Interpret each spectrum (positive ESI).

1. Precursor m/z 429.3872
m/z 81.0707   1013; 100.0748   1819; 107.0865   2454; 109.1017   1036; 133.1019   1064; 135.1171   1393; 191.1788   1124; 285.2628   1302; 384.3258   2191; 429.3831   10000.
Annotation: Fragments: 384.3258 C26H42NO+, 107.0865 C8H11+, 100.0748 C5H10NO+. Likely formula C28H48N2O ([M+H]+, ion C28H49N2O+). Likely class: Steroids and steroid derivatives. (p = 0.95). RT = 184 s.
Ranked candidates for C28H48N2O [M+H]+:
  Epipachysamine E, CC(C)=CC(=O)NC1CCC2(C)C(CCC3C2CCC2(C)C3CCC2C(C)N(C)C)C1 (21%)
  CC=C(C)C(=O)NC1CCC2(C)C(CCC3C2CCC2(C)C3CCC2C(C)N(C)C)C1 (6%)
  none of these (73%)

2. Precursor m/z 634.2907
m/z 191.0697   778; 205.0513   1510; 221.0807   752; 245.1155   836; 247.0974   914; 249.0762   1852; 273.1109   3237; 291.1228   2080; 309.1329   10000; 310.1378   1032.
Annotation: Main product ions: 309.1329 C16H21O6+, 291.1228 C16H19O5+, 273.1109 C16H17O4+. Composition C32H44NO12+; not identified further. (p = 0.98). RT = 144 s

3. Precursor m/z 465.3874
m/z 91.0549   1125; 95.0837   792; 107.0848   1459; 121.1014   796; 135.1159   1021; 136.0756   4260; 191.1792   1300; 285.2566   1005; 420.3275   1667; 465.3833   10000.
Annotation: Fragments: 420.3275 C29H42NO+, 191.1792 C14H23+, 136.0756 C8H10NO+, 107.0848 C8H11+. Likely formula C31H48N2O ([M+H]+, ion C31H49N2O+). Likely class: Steroids and steroid derivatives. (p = 0.97). RT = 186 s.
Ranked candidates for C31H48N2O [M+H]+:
  CC(C1CCC2C3CCC4CC(N(C)C(=O)c5ccccc5)CCC4(C)C3CCC21C)N(C)C (30%)
  CC(C1CCC2C3CCC4CC(NC(=O)Cc5ccccc5)CCC4(C)C3CCC21C)N(C)C (11%)
  none of these (59%)

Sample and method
Instrument: Maxis II HD Bruker q-TOF
Run details: run type: standard; material: 2-(aminomethyl)-3-(1-hydroxypropyl)phenol
Project: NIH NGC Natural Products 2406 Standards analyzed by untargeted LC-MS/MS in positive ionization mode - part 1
